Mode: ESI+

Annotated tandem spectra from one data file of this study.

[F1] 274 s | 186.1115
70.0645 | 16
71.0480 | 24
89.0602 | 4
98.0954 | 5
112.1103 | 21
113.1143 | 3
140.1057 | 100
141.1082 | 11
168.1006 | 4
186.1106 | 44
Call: Ion formula C9H16NO3+; adduct and structure open.

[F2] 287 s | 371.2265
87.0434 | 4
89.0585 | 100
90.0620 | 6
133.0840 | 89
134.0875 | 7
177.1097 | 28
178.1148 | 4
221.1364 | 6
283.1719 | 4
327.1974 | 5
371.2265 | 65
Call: Ion formula C16H35O9+; adduct and structure open. Likely class: Organooxygen compounds.

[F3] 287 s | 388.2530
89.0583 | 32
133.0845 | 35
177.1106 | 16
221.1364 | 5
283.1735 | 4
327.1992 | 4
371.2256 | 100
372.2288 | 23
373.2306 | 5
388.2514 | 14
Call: Octaethylene glycol, OCCOCCOCCOCCOCCOCCOCCOCCO; C16H34O9, [M+NH4]+. No standard was run. Likely class: Organooxygen compounds.
Structure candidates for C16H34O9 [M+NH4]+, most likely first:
- Octaethylene glycol, OCCOCCOCCOCCOCCOCCOCCOCCO: 0.90
- other: 0.10

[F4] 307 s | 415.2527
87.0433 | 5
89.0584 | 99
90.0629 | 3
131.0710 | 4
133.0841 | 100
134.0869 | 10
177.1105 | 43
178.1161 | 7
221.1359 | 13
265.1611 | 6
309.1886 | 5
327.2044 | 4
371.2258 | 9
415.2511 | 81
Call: [M+H]+ of Nonaethylene glycol (C18H38O10); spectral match. O(CCOCCOCCO)CCOCCOCCOCCOCCOCCO. Compound class: Organic oxygen compounds / Organooxygen compounds.

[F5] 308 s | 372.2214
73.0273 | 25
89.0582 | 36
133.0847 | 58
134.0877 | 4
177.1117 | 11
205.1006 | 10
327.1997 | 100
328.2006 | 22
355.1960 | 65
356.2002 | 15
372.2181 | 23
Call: Ion C15H34NO9+, likely [M+NH4]+ of C15H30O9; structure open.
Structure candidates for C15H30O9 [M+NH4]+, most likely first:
- O=C(O)CCOCCOCCOCCOCCOCCOCCO: 0.22
- O=COCCOCCOCCOCCOCCOCCOCCO (in silico): 0.14
- other: 0.64

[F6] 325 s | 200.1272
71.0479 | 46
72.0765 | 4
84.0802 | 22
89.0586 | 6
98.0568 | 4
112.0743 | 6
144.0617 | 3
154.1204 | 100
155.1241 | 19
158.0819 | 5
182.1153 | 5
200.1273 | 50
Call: Ion formula C10H18NO3+; adduct and structure open.
Structure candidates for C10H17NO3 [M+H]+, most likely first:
- CC(C)CC1=NC(C)(C(C)O)OC1=O: 0.15
- other: 0.85

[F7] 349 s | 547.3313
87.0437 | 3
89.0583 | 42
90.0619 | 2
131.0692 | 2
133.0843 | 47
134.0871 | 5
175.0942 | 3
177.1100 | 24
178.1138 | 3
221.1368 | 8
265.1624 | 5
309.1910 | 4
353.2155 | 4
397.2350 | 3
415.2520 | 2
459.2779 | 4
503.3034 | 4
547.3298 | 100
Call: Ion formula C24H51O13+; adduct and structure open. Likely class: Organooxygen compounds.

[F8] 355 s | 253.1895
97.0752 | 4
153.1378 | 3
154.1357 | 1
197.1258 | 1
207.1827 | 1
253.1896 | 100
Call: Ion C14H25N2O2+, likely [M+H]+ of C14H24N2O2; structure open.
Structure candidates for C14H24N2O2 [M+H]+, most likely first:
- tert-butyl 4-tert-butyl-3,5-dimethylpyrazole-1-carboxylate, Cc1nn(C(=O)OC(C)(C)C)c(C)c1C(C)(C)C: 0.28
- other: 0.72
